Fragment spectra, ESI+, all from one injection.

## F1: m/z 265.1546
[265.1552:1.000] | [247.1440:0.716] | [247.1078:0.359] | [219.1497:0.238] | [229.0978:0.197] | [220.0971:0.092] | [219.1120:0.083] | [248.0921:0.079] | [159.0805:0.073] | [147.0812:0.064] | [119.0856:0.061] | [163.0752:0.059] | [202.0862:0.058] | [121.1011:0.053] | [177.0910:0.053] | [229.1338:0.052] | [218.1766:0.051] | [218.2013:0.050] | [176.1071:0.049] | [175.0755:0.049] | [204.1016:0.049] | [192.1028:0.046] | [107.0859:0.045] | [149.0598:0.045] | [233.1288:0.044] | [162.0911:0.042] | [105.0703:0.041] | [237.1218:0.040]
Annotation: The ion is C14H21N2O3+. It comes off at 120 s.
Peak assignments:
m/z 265.1552 precursor
m/z 247.1440 C14H19N2O2+
m/z 233.1288 C13H17N2O2+
m/z 229.1338 C14H17N2O+
m/z 220.0971 C12H14NO3+
m/z 219.1497 C13H19N2O+
m/z 204.1016 C12H14NO2+
m/z 202.0862 C12H12NO2+
m/z 192.1028 C11H14NO2+
m/z 177.0910 C11H13O2+
m/z 176.1071 C11H14NO+
m/z 175.0755 C11H11O2+
m/z 163.0752 C10H11O2+
m/z 162.0911 C10H12NO+
m/z 159.0805 C11H11O+
m/z 149.0598 C9H9O2+
m/z 147.0812 C10H11O+
m/z 121.1011 C9H13+
m/z 119.0856 C9H11+
m/z 107.0859 C8H11+
m/z 105.0703 C8H9+

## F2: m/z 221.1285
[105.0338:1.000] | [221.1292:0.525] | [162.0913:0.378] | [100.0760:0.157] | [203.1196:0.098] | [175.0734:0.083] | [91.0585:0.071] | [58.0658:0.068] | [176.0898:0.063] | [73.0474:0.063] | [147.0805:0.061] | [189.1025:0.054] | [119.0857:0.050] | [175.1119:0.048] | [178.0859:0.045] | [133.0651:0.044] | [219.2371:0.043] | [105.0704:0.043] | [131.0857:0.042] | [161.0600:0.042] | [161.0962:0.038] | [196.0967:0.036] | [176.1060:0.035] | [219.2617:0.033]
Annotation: Ion C12H17N2O2+, likely [M+H]+ of C12H16N2O2; structure open. Class: Benzene and substituted derivatives. It comes off at 132 s.
Peak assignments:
m/z 221.1292 precursor
m/z 189.1025 C11H13N2O+
m/z 178.0859 C10H12NO2+
m/z 162.0913 C10H12NO+
m/z 161.0600 C10H9O2+
m/z 147.0805 C10H11O+
m/z 133.0651 C9H9O+
m/z 131.0857 C10H11+
m/z 119.0857 C9H11+
m/z 105.0704 C8H9+
m/z 105.0338 C7H5O+
m/z 100.0760 C5H10NO+
m/z 58.0658 C3H8N+

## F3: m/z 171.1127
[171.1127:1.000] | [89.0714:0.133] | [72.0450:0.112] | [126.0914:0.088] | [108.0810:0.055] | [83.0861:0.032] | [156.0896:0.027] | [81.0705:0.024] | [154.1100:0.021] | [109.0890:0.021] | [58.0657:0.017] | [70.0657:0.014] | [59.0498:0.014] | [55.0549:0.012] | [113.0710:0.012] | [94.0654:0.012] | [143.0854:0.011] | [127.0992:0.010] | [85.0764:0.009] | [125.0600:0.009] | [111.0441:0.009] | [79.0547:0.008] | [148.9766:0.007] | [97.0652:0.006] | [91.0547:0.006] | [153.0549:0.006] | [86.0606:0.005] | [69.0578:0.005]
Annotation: The ion is C8H15N2O2+. It comes off at 133 s.
Peak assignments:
m/z 171.1127 precursor
m/z 126.0914 C7H12NO+
m/z 125.0600 C7H9O2+
m/z 113.0710 C5H9N2O+
m/z 111.0441 C6H7O2+
m/z 108.0810 C7H10N+
m/z 97.0652 C6H9O+
m/z 94.0654 C6H8N+
m/z 91.0547 C7H7+
m/z 89.0714 C3H9N2O+
m/z 86.0606 C4H8NO+
m/z 85.0764 C4H9N2+
m/z 83.0861 C6H11+
m/z 81.0705 C6H9+
m/z 79.0547 C6H7+
m/z 72.0450 C3H6NO+
m/z 70.0657 C4H8N+
m/z 59.0498 C3H7O+
m/z 58.0657 C3H8N+
m/z 55.0549 C4H7+

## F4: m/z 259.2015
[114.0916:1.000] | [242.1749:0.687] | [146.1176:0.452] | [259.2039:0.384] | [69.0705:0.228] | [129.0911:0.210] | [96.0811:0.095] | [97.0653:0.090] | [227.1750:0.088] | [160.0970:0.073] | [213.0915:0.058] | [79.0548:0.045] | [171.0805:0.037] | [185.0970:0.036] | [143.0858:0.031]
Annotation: Ion C13H27N2O3+, likely [M+H]+ of C13H26N2O3; structure open. Class: Fatty Acyls. It comes off at 134 s.
Peak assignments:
m/z 259.2039 precursor
m/z 242.1749 C13H24NO3+
m/z 160.0970 C7H14NO3+
m/z 146.1176 C7H16NO2+
m/z 129.0911 C7H13O2+
m/z 114.0916 C6H12NO+
m/z 97.0653 C6H9O+
m/z 96.0811 C6H10N+
m/z 79.0548 C6H7+
m/z 69.0705 C5H9+
Ranked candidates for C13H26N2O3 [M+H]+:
methyl 6-(6-aminohexanoylamino)hexanoate, COC(=O)CCCCCNC(=O)CCCCCN (in silico): 0.14
not listed: 0.86

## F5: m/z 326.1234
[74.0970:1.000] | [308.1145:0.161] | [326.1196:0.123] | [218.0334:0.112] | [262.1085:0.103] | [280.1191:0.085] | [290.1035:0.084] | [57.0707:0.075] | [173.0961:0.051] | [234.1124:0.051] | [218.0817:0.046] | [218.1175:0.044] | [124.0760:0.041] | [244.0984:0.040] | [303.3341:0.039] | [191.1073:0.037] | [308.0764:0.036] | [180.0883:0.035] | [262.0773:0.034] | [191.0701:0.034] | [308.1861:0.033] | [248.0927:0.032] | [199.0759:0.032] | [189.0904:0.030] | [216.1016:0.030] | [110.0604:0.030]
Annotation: Ion C15H20NO7+, likely [M+H]+ of C15H19NO7; structure open. It comes off at 135 s.
Peak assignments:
m/z 308.1145 C15H18NO6+
m/z 290.1035 C15H16NO5+
m/z 280.1191 C14H18NO5+
m/z 262.1085 C14H16NO4+
m/z 244.0984 C14H14NO3+
m/z 234.1124 C13H16NO3+
m/z 218.1175 C13H16NO2+
m/z 218.0817 C12H12NO3+
m/z 173.0961 C12H13O+
m/z 124.0760 C7H10NO+
m/z 74.0970 C4H12N+
m/z 57.0707 C4H9+

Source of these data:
Source given for the study: environmental samples
Mass spectrometer: Q Exactive HF
Preparation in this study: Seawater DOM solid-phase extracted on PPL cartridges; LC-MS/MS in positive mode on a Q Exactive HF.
Material: seawater dissolved organic matter
Setting: ocean cast 43
Method: LC-MS/MS positive mode, Q Exactive HF
Extract: PPL solid-phase extraction
Study: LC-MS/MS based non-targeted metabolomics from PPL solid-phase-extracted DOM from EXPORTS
